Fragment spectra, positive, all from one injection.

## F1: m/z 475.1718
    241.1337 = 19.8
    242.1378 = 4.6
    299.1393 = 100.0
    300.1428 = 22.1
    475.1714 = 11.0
Formula only (level 4): ion C23H27N2O9+; adduct uncertain. RT 3.4 min.
Peak formulas, by exact mass: 241.1337 C15H17N2O+ | 299.1393 C17H19N2O3+ loss of C6H8O6 | 475.1714 C23H27N2O9+ (precursor)

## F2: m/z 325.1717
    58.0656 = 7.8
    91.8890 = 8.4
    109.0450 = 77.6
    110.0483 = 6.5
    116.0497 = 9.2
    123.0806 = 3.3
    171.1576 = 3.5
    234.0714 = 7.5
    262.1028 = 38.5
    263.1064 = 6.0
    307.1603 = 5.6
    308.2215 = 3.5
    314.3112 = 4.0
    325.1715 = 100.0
Tentative: Citalopram (C20H21FN2O, [M+H]+), CN(C)CCCC1(c2ccc(F)cc2)OCc2cc(C#N)ccc21, or a close isomer. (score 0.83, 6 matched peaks). RT 3.4 min.
Peak formulas, by exact mass: 109.0450 C7H6F+ | 116.0497 C8H6N+ | 262.1028 C18H13FN+ loss of C2H9NO | 307.1603 C20H20FN2+ loss of H2O | 325.1715 C20H22FN2O+ (precursor)

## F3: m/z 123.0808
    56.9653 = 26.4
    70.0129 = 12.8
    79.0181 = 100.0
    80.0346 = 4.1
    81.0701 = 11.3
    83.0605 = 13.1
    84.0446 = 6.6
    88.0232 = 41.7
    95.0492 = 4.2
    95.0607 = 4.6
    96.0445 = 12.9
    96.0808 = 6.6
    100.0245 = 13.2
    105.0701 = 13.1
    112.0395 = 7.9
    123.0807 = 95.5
Likely formula C8H10O ([M+H]+, ion C8H11O+). Confidence 0.98. RT 3.5 min.
Peak formulas, by exact mass: 79.0181 C5H3O+ loss of C3H8 | 81.0701 C6H9+ loss of C2H2O | 95.0492 C6H7O+ loss of C2H4 | 105.0701 C8H9+ loss of H2O | 123.0807 C8H11O+ (precursor)

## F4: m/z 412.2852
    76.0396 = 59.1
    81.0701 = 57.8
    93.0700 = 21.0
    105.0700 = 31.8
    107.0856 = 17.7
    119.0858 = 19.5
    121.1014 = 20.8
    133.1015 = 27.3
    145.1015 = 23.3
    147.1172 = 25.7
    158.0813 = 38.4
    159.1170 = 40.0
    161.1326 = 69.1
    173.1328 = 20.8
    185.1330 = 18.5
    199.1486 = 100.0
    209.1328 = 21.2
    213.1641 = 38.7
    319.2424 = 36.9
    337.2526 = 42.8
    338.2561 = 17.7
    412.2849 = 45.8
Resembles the [M+H-2H2O]+ spectrum of Glycoursodeoxycholic acid (CC(CCC(=O)NCC(=O)O)C1CCC2C3C(O)CC4CC(O)CCC4(C)C3CCC12C, m/z 414.3003); the precursor differs by -H2. That gives C26H38NO3+. Treat the relationship as a lead only. RT 3.5 min.
Peak formulas, by exact mass: 76.0396 C2H6NO2+ | 81.0701 C6H9+ | 93.0700 C7H9+ | 105.0700 C8H9+ | 107.0856 C8H11+ | 119.0858 C9H11+ | 121.1014 C9H13+ | 133.1015 C10H13+ | 145.1015 C11H13+ | 147.1172 C11H15+ | 158.0813 C7H12NO3+ | 159.1170 C12H15+ | 161.1326 C12H17+ | 173.1328 C13H17+ | 185.1330 C14H17+ | 199.1486 C15H19+ | 209.1328 C16H17+ | 213.1641 C16H21+ loss of C10H17NO3 | 319.2424 C24H31+ loss of C2H7NO3 | 337.2526 C24H33O+ loss of C2H5NO2 | 412.2849 C26H38NO3+ (precursor)

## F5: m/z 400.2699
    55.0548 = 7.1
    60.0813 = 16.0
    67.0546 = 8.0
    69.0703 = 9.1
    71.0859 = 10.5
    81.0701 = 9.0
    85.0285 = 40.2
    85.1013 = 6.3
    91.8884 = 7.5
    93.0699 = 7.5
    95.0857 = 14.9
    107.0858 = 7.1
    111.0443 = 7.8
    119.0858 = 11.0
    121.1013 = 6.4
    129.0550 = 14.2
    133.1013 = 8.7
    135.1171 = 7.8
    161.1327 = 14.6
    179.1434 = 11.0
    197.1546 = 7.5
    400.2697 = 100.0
CAR 14:2;O2, C21H37NO6, [M+H]+; acylcarnitine by its class-specific fragments. Only the carbons, unsaturation and extra oxygens of the chain are known. RT 3.5 min.
Peak formulas, by exact mass: 55.0548 C4H7+ | 60.0813 C3H10N+ | 67.0546 C5H7+ | 69.0703 C5H9+ | 71.0859 C5H11+ | 81.0701 C6H9+ | 85.0285 C4H5O2+ | 85.1013 C6H13+ | 93.0699 C7H9+ | 95.0857 C7H11+ | 107.0858 C8H11+ | 111.0443 C6H7O2+ | 119.0858 C9H11+ | 121.1013 C9H13+ | 129.0550 C6H9O3+ | 133.1013 C10H13+ | 135.1171 C10H15+ | 161.1327 C12H17+ | 179.1434 C12H19O+ | 197.1546 C12H21O2+ | 400.2697 C21H38NO6+ (precursor)

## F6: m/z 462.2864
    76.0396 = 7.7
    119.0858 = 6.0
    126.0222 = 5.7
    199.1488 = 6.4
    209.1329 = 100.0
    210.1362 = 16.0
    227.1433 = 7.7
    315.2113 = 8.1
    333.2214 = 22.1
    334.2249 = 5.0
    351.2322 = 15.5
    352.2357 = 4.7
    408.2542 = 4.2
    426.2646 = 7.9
Ion formula C26H40NO6+; adduct and structure open. Likely class: Steroids and steroid derivatives. Confidence 1.00. RT 3.6 min.
Peak formulas, by exact mass: 76.0396 C2H6NO2+ | 119.0858 C9H11+ | 199.1488 C15H19+ | 209.1329 C16H17+ | 227.1433 C16H19O+ | 315.2113 C24H27+ loss of C2H13NO6 | 333.2214 C24H29O+ loss of C2H11NO5 | 351.2322 C24H31O2+ loss of C2H9NO4 | 408.2542 C26H34NO3+ loss of 3 H2O | 426.2646 C26H36NO4+ loss of 2 H2O

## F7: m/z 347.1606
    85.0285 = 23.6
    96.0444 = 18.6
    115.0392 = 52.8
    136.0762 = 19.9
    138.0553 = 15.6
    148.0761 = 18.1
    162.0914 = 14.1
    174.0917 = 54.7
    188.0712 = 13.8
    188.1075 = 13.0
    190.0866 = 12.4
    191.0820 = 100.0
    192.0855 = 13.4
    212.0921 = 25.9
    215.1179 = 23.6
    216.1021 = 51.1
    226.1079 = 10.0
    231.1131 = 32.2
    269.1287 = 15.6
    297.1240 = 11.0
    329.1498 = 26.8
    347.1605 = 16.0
Tentative composition C18H23N2O5+. Confidence 0.75. RT 3.6 min.
Peak formulas, by exact mass: 85.0285 C4H5O2+ | 96.0444 C5H6NO+ | 115.0392 C5H7O3+ | 136.0762 C8H10NO+ | 138.0553 C7H8NO2+ | 148.0761 C9H10NO+ loss of C9H13NO4 | 162.0914 C10H12NO+ loss of C8H11NO4 | 174.0917 C11H12NO+ loss of C7H11NO4 | 188.0712 C11H10NO2+ loss of C7H13NO3 | 188.1075 C12H14NO+ loss of C6H9NO4 | 190.0866 C11H12NO2+ loss of C7H11NO3 | 191.0820 C10H11N2O2+ loss of C8H12O3 | 212.0921 C10H14NO4+ loss of C8H9NO | 215.1179 C13H15N2O+ loss of C5H8O4 | 216.1021 C13H14NO2+ loss of C5H9NO3 | 226.1079 C11H16NO4+ loss of C7H7NO | 231.1131 C13H15N2O2+ loss of C5H8O3 | 269.1287 C16H17N2O2+ loss of C2H6O3 | 297.1240 C17H17N2O3+ loss of CH6O2 | 329.1498 C18H21N2O4+ loss of H2O | 347.1605 C18H23N2O5+ (precursor)

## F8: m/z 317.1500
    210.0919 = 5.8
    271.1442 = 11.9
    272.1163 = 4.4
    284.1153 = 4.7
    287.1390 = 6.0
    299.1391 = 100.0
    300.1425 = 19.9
Tentative composition C17H21N2O4+. Confidence 0.53. RT 3.6 min.
Peak formulas, by exact mass: 210.0919 C14H12NO+ loss of C3H9NO3 | 271.1442 C16H19N2O2+ loss of CH2O2 | 287.1390 C16H19N2O3+ loss of CH2O | 299.1391 C17H19N2O3+ loss of H2O

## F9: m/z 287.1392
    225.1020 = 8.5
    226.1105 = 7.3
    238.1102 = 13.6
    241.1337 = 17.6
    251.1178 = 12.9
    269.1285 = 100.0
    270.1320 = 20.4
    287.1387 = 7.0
Ion formula C16H19N2O3+; adduct and structure open. Confidence 1.00. RT 3.6 min.
Peak formulas, by exact mass: 225.1020 C14H13N2O+ loss of C2H6O2 | 238.1102 C15H14N2O+• | 241.1337 C15H17N2O+ loss of CH2O2 | 251.1178 C16H15N2O+ loss of 2 H2O | 269.1285 C16H17N2O2+ loss of H2O | 287.1387 C16H19N2O3+ (precursor)

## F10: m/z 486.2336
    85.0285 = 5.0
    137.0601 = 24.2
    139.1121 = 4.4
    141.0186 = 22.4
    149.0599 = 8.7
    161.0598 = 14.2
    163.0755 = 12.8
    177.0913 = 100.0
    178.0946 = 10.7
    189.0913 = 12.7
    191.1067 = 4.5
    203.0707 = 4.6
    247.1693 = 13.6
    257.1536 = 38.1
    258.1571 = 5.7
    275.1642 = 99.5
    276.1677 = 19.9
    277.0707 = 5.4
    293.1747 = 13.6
Likely formula C23H32O10 ([M+NH4]+, ion C23H36NO10+). Confidence 0.98. RT 3.6 min.
Peak formulas, by exact mass: 85.0285 C4H5O2+ | 137.0601 C8H9O2+ | 139.1121 C9H15O+ | 141.0186 C6H5O4+ | 149.0599 C9H9O2+ | 161.0598 C10H9O2+ | 163.0755 C10H11O2+ | 177.0913 C11H13O2+ | 189.0913 C12H13O2+ | 191.1067 C12H15O2+ | 203.0707 C12H11O3+ | 247.1693 C16H23O2+ | 257.1536 C17H21O2+ | 275.1642 C17H23O3+ | 293.1747 C17H25O4+ loss of C6H11NO6

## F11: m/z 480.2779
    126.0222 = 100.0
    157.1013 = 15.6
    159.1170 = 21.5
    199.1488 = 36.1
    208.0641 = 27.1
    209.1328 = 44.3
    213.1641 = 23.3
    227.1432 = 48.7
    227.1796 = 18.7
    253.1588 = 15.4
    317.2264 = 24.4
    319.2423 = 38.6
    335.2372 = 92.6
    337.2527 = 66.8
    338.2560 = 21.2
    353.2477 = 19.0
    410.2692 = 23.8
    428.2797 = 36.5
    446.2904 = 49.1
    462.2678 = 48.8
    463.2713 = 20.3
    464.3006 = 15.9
Ion formula C26H42NO5S+; adduct and structure open. Likely class: Steroids and steroid derivatives. Confidence 1.00. RT 3.6 min.
Peak formulas, by exact mass: 126.0222 C2H8NO3S+ | 157.1013 C12H13+ | 159.1170 C12H15+ | 199.1488 C15H19+ | 208.0641 C7H14NO4S+ | 209.1328 C16H17+ | 213.1641 C16H21+ | 227.1432 C16H19O+ | 227.1796 C17H23+ | 253.1588 C18H21O+ | 317.2264 C24H29+ loss of C2H13NO5S | 319.2423 C24H31+ loss of C2H11NO5S | 335.2372 C24H31O+ loss of C2H11NO4S | 337.2527 C24H33O+ loss of C2H9NO4S | 353.2477 C24H33O2+ loss of C2H9NO3S | 410.2692 C26H36NO3+ loss of H6O2S | 428.2797 C26H38NO4+ loss of H4OS | 446.2904 C26H40NO5+ loss of H2S | 462.2678 C26H40NO4S+ loss of H2O

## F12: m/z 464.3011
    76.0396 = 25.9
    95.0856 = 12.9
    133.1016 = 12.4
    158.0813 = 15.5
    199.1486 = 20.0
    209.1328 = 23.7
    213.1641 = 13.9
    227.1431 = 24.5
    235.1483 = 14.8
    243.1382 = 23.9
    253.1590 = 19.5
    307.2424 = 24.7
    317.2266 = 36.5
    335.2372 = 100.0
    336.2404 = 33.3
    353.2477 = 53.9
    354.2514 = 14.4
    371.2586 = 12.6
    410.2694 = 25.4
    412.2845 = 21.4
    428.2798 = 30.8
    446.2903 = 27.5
Ion formula C26H42NO6+; adduct and structure open. Likely class: Steroids and steroid derivatives. Confidence 1.00. RT 3.7 min.
Peak formulas, by exact mass: 76.0396 C2H6NO2+ | 95.0856 C7H11+ | 133.1016 C10H13+ | 158.0813 C7H12NO3+ | 199.1486 C15H19+ | 209.1328 C16H17+ | 213.1641 C16H21+ | 227.1431 C16H19O+ | 235.1483 C18H19+ | 243.1382 C16H19O2+ | 253.1590 C18H21O+ | 307.2424 C23H31+ loss of C3H11NO6 | 317.2266 C24H29+ loss of C2H13NO6 | 335.2372 C24H31O+ loss of C2H11NO5 | 353.2477 C24H33O2+ loss of C2H9NO4 | 371.2586 C24H35O3+ loss of C2H7NO3 | 410.2694 C26H36NO3+ loss of 3 H2O | 428.2798 C26H38NO4+ loss of 2 H2O | 446.2903 C26H40NO5+ loss of H2O

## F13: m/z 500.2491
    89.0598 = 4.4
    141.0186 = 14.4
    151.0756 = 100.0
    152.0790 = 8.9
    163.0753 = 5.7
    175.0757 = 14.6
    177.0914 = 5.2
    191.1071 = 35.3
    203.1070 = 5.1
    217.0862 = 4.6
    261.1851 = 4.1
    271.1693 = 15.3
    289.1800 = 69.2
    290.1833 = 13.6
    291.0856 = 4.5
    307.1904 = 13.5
Likely formula C24H34O10 ([M+NH4]+, ion C24H38NO10+). Confidence 0.99. RT 3.8 min.
Peak formulas, by exact mass: 89.0598 C4H9O2+ | 141.0186 C6H5O4+ | 151.0756 C9H11O2+ | 163.0753 C10H11O2+ | 175.0757 C11H11O2+ | 177.0914 C11H13O2+ | 191.1071 C12H15O2+ | 203.1070 C13H15O2+ | 217.0862 C13H13O3+ | 261.1851 C17H25O2+ | 271.1693 C18H23O2+ | 289.1800 C18H25O3+ | 307.1904 C18H27O4+ loss of C6H11NO6

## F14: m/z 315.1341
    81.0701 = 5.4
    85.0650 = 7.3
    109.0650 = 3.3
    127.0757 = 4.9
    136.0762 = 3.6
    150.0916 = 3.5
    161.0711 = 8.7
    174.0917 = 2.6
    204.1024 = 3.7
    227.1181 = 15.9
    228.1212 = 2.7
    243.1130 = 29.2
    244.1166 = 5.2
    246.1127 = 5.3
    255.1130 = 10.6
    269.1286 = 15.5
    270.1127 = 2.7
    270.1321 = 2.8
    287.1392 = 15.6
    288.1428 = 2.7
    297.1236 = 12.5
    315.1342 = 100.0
Likely formula C17H18N2O4 ([M+H]+, ion C17H19N2O4+). Confidence 0.84. RT 3.8 min.
Peak formulas, by exact mass: 81.0701 C6H9+ | 85.0650 C5H9O+ | 109.0650 C7H9O+ | 127.0757 C7H11O2+ loss of C10H8N2O2 | 136.0762 C8H10NO+ loss of C9H9NO3 | 150.0916 C9H12NO+ loss of C8H7NO3 | 161.0711 C9H9N2O+ loss of C8H10O3 | 174.0917 C11H12NO+ loss of C6H7NO3 | 204.1024 C12H14NO2+ loss of C5H5NO2 | 227.1181 C14H15N2O+ loss of C3H4O3 | 243.1130 C14H15N2O2+ loss of C3H4O2 | 246.1127 C14H16NO3+ loss of C3H3NO | 255.1130 C15H15N2O2+ loss of C2H4O2 | 269.1286 C16H17N2O2+ loss of CH2O2 | 270.1127 C16H16NO3+ loss of CH3NO | 287.1392 C16H19N2O3+ loss of CO | 297.1236 C17H17N2O3+ loss of H2O | 315.1342 C17H19N2O4+ (precursor)

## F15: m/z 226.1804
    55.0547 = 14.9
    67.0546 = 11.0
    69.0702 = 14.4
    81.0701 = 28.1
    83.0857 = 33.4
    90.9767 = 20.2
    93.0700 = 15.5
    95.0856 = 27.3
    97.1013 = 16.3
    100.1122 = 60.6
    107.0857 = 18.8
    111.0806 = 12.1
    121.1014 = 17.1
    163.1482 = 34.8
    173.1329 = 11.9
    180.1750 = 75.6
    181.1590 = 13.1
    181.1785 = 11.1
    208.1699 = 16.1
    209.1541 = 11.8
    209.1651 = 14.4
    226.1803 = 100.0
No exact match. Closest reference: FA 13:1;O2 ([M+H-H2O]+ 227.1642), shifted by -0.9840 (+HN -O). That gives C13H24NO2+. The link is tentative. RT 3.8 min.
Peak formulas, by exact mass: 55.0547 C4H7+ loss of C9H17NO2 | 67.0546 C5H7+ loss of C8H17NO2 | 69.0702 C5H9+ loss of C8H15NO2 | 81.0701 C6H9+ loss of C7H15NO2 | 83.0857 C6H11+ loss of C7H13NO2 | 93.0700 C7H9+ loss of C6H15NO2 | 95.0856 C7H11+ loss of C6H13NO2 | 97.1013 C7H13+ loss of C6H11NO2 | 107.0857 C8H11+ loss of C5H13NO2 | 111.0806 C7H11O+ loss of C6H13NO | 121.1014 C9H13+ loss of C4H11NO2 | 163.1482 C12H19+ loss of CH5NO2 | 180.1750 C12H22N+ loss of CH2O2 | 181.1590 C12H21O+ loss of CH3NO | 226.1803 C13H24NO2+ (precursor)

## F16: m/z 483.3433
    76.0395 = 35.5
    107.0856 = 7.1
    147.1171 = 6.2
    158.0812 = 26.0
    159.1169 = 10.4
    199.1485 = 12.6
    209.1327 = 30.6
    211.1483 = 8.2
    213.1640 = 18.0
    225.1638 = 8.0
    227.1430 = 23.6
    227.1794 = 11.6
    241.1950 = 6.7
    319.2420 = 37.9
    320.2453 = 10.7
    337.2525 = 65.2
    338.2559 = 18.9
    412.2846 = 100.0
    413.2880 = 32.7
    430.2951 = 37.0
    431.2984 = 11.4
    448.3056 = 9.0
Level 2: glycocholic acid | C26H43NO6 | [M+NH4]+ | CC(CCC(=O)NCC(=O)O)C1CCC2C3C(O)CC4CC(O)CCC4(C)C3CC(O)C12C. (Steroids and steroid derivatives). RT 3.9 min.
Peak formulas, by exact mass: 76.0395 C2H6NO2+ | 107.0856 C8H11+ | 147.1171 C11H15+ | 158.0812 C7H12NO3+ (*C(C)CCC(=O)NCC(=O)O) | 159.1169 C12H15+ | 199.1485 C15H19+ | 209.1327 C16H17+ | 211.1483 C16H19+ | 213.1640 C16H21+ | 225.1638 C17H21+ | 227.1430 C16H19O+ | 227.1794 C17H23+ | 241.1950 C18H25+ | 319.2420 C24H31+ loss of C2H16N2O6 | 337.2525 C24H33O+ loss of C2H14N2O5 | 412.2846 C26H38NO3+ loss of H9NO3 | 430.2951 C26H40NO4+ loss of 2 H2O + NH3

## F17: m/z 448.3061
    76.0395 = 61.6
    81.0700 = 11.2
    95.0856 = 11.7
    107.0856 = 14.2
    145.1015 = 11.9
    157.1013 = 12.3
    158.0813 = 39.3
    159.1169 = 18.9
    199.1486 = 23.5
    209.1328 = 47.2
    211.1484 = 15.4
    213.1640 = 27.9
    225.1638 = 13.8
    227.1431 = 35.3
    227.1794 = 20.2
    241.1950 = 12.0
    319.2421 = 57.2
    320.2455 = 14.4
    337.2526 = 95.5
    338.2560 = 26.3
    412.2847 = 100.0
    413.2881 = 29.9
Ion formula C26H42NO5+; adduct and structure open. Confidence 1.00. RT 3.9 min.
Peak formulas, by exact mass: 76.0395 C2H6NO2+ | 81.0700 C6H9+ | 95.0856 C7H11+ | 107.0856 C8H11+ | 145.1015 C11H13+ | 157.1013 C12H13+ | 158.0813 C7H12NO3+ | 159.1169 C12H15+ | 199.1486 C15H19+ | 209.1328 C16H17+ | 211.1484 C16H19+ | 213.1640 C16H21+ | 225.1638 C17H21+ | 227.1431 C16H19O+ | 227.1794 C17H23+ | 241.1950 C18H25+ | 319.2421 C24H31+ loss of C2H11NO5 | 337.2526 C24H33O+ loss of C2H9NO4 | 412.2847 C26H38NO3+ loss of 2 H2O

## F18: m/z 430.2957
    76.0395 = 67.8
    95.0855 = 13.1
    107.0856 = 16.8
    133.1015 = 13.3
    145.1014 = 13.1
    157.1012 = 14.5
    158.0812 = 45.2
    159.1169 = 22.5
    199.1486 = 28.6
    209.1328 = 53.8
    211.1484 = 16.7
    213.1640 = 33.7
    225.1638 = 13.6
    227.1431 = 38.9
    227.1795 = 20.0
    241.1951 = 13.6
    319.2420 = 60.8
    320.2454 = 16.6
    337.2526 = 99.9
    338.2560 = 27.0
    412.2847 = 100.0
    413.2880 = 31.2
Ion formula C26H40NO4+; adduct and structure open. Likely class: Steroids and steroid derivatives. Confidence 1.00. Possibly an in-source product of F16. RT 3.9 min.
Peak formulas, by exact mass: 76.0395 C2H6NO2+ | 95.0855 C7H11+ | 107.0856 C8H11+ | 133.1015 C10H13+ | 145.1014 C11H13+ | 157.1012 C12H13+ | 158.0812 C7H12NO3+ | 159.1169 C12H15+ | 199.1486 C15H19+ | 209.1328 C16H17+ | 211.1484 C16H19+ | 213.1640 C16H21+ | 225.1638 C17H21+ | 227.1431 C16H19O+ | 227.1795 C17H23+ | 241.1951 C18H25+ loss of C8H15NO4 | 319.2420 C24H31+ loss of C2H9NO4 | 337.2526 C24H33O+ loss of C2H7NO3 | 412.2847 C26H38NO3+ loss of H2O

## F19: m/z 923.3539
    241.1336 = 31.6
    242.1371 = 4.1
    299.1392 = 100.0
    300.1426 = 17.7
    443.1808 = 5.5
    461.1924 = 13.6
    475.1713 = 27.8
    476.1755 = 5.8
No annotation. RT 3.9 min.

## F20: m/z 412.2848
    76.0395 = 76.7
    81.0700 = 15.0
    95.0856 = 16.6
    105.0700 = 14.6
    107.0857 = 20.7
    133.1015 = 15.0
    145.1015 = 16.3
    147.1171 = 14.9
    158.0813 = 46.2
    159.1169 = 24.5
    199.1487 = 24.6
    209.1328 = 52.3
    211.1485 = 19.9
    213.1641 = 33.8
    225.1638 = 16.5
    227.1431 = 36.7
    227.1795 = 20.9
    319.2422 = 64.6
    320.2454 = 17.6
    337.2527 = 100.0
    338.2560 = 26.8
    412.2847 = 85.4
Ion formula C26H38NO3+; adduct and structure open. Confidence 0.99. Co-elutes with F16, which gives this ion as a fragment: possibly formed in the source. RT 3.9 min.
Peak formulas, by exact mass: 76.0395 C2H6NO2+ | 81.0700 C6H9+ | 95.0856 C7H11+ | 105.0700 C8H9+ | 107.0857 C8H11+ | 133.1015 C10H13+ | 145.1015 C11H13+ | 147.1171 C11H15+ | 158.0813 C7H12NO3+ | 159.1169 C12H15+ | 199.1487 C15H19+ | 209.1328 C16H17+ | 211.1485 C16H19+ | 213.1641 C16H21+ loss of C10H17NO3 | 225.1638 C17H21+ loss of C9H17NO3 | 227.1431 C16H19O+ loss of C10H19NO2 | 227.1795 C17H23+ loss of C9H15NO3 | 319.2422 C24H31+ loss of C2H7NO3 | 337.2527 C24H33O+ loss of C2H5NO2 | 412.2847 C26H38NO3+ (precursor)

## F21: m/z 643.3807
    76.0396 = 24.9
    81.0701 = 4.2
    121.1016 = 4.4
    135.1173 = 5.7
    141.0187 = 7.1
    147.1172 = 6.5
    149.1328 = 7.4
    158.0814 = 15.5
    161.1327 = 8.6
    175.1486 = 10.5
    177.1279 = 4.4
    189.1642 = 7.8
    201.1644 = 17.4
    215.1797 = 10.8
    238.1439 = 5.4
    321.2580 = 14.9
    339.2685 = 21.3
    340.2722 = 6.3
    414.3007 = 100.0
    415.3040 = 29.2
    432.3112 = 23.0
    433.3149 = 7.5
Likely formula C32H51NO11 ([M+NH4]+, ion C32H55N2O11+). Likely class: Steroids and steroid derivatives. Confidence 0.94. RT 3.9 min.
Peak formulas, by exact mass: 76.0396 C2H6NO2+ | 81.0701 C6H9+ | 121.1016 C9H13+ | 135.1173 C10H15+ | 141.0187 C6H5O4+ | 147.1172 C11H15+ | 149.1328 C11H17+ | 158.0814 C7H12NO3+ | 161.1327 C12H17+ | 175.1486 C13H19+ | 177.1279 C12H17O+ | 189.1642 C14H21+ | 201.1644 C15H21+ | 215.1797 C16H23+ | 238.1439 C13H20NO3+ | 321.2580 C24H33+ | 339.2685 C24H35O+ | 414.3007 C26H40NO3+ | 432.3112 C26H42NO4+
Chance of each structure for C32H51NO11 [M+NH4]+: Glycochenodeoxycholic acid 3-glucuronide, CC(CCC(=O)NCC(=O)O)C1CCC2C3C(O)CC4CC(OC5OC(C(=O)O)C(O)C(O)C5O)CCC4(C)C3CCC12C, p=0.30 | not listed, p=0.70

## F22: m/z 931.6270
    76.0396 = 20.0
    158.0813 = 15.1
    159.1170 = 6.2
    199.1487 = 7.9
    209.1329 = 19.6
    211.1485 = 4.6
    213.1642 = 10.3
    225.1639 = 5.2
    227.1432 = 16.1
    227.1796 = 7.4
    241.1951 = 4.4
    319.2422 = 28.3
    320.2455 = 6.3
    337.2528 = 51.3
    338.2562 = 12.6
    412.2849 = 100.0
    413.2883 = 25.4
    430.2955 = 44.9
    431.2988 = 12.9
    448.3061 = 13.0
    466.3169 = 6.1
Ion formula C52H87N2O12+; adduct and structure open. Likely class: Steroids and steroid derivatives. Confidence 1.00. RT 3.9 min.
Peak formulas, by exact mass: 76.0396 C2H6NO2+ | 158.0813 C7H12NO3+ | 159.1170 C12H15+ | 199.1487 C15H19+ | 209.1329 C16H17+ | 211.1485 C16H19+ | 213.1642 C16H21+ | 225.1639 C17H21+ | 227.1432 C16H19O+ | 227.1796 C17H23+ | 241.1951 C18H25+ | 319.2422 C24H31+ | 337.2528 C24H33O+ | 412.2849 C26H38NO3+ | 430.2955 C26H40NO4+ | 448.3061 C26H42NO5+ | 466.3169 C26H44NO6+
Chance of each structure for C26H43NO6 [2M+H]+: glycocholic acid, CC(CCC(=O)NCC(=O)O)C1CCC2C3C(O)CC4CC(O)CCC4(C)C3CC(O)C12C, p=0.30 | CC(CCC(=O)NCC(=O)O)C1CCC2C3(O)CCC4CC(O)CCC4(C)C3CC(O)C12C, p=0.08 | glycohyocholic acid, CC(CCC(=O)NCC(=O)O)C1CCC2C3C(O)C(O)C4CC(O)CCC4(C)C3CCC12C, p=0.05 | not listed, p=0.57

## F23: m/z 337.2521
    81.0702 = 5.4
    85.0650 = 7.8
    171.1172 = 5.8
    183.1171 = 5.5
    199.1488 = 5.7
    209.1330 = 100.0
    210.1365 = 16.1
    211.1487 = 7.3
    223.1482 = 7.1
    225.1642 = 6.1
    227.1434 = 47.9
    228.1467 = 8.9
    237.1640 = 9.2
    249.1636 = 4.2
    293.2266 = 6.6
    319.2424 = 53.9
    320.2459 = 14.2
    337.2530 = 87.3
Tentative composition C24H33O+. Confidence 0.84. May be an in-source fragment of F17. RT 3.9 min.
Peak formulas, by exact mass: 81.0702 C6H9+ | 85.0650 C5H9O+ | 171.1172 C13H15+ loss of C11H18O | 183.1171 C14H15+ loss of C10H18O | 199.1488 C15H19+ loss of C9H14O | 209.1330 C16H17+ loss of C8H16O | 211.1487 C16H19+ loss of C8H14O | 223.1482 C17H19+ loss of C7H14O | 225.1642 C17H21+ loss of C7H12O | 227.1434 C16H19O+ loss of C8H14 | 237.1640 C18H21+ loss of C6H12O | 249.1636 C19H21+ loss of C5H12O | 293.2266 C22H29+ loss of C2H4O | 319.2424 C24H31+ loss of H2O | 337.2530 C24H33O+ (precursor)

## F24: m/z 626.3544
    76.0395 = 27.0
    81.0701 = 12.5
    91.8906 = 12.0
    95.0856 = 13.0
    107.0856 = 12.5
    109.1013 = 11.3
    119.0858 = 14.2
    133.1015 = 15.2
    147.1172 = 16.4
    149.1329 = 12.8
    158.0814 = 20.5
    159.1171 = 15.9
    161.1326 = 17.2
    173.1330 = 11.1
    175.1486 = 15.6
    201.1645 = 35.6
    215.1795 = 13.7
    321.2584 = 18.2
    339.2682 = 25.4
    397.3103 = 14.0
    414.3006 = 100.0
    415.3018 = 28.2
Likely formula C32H51NO11 ([M+H]+, ion C32H52NO11+). Likely class: Steroids and steroid derivatives. Confidence 0.92. RT 4.0 min.
Peak formulas, by exact mass: 76.0395 C2H6NO2+ | 81.0701 C6H9+ | 95.0856 C7H11+ | 107.0856 C8H11+ | 109.1013 C8H13+ | 119.0858 C9H11+ | 133.1015 C10H13+ | 147.1172 C11H15+ | 149.1329 C11H17+ | 158.0814 C7H12NO3+ | 159.1171 C12H15+ | 161.1326 C12H17+ | 173.1330 C13H17+ | 175.1486 C13H19+ | 201.1645 C15H21+ | 215.1795 C16H23+ | 321.2584 C24H33+ | 339.2682 C24H35O+ | 397.3103 C27H41O2+ | 414.3006 C26H40NO3+
Chance of each structure for C32H51NO11 [M+H]+: Glycochenodeoxycholic acid 3-glucuronide, CC(CCC(=O)NCC(=O)O)C1CCC2C3C(O)CC4CC(OC5OC(C(=O)O)C(O)C(O)C5O)CCC4(C)C3CCC12C, p=0.17 | CC(CCC(=O)NCC(=O)O)C1CCC2C3CCC4CC(OC5OC(C(=O)O)C(O)C(O)C5O)CCC4(C)C3CC(O)C12C (in silico), p=0.12 | not listed, p=0.71

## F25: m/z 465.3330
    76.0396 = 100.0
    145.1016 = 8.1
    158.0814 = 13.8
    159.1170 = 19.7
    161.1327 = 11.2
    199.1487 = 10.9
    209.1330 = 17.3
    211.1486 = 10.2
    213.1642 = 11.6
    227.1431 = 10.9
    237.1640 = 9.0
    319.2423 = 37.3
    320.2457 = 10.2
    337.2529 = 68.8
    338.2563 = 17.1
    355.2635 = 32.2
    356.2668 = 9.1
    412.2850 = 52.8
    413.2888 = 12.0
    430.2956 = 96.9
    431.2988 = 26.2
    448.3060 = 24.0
Ion formula C26H45N2O5+; adduct and structure open. Likely class: Steroids and steroid derivatives. Confidence 1.00. RT 4.1 min.
Peak formulas, by exact mass: 76.0396 C2H6NO2+ | 145.1016 C11H13+ | 158.0814 C7H12NO3+ | 159.1170 C12H15+ | 161.1327 C12H17+ | 199.1487 C15H19+ | 209.1330 C16H17+ | 211.1486 C16H19+ | 213.1642 C16H21+ | 227.1431 C16H19O+ | 237.1640 C18H21+ | 319.2423 C24H31+ loss of C2H14N2O5 | 337.2529 C24H33O+ loss of C2H12N2O4 | 355.2635 C24H35O2+ loss of C2H10N2O3 | 412.2850 C26H38NO3+ loss of 2 H2O + NH3 | 430.2956 C26H40NO4+ loss of H2O + NH3 | 448.3060 C26H42NO5+ loss of NH3

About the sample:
Organism: Homo sapiens
MS platform: Q Exactive
Preparation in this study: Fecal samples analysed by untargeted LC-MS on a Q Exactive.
Clinical group: inflammatory bowel disease
Material: feces
Title: IBD Stool Samples Metabolomics
Keywords: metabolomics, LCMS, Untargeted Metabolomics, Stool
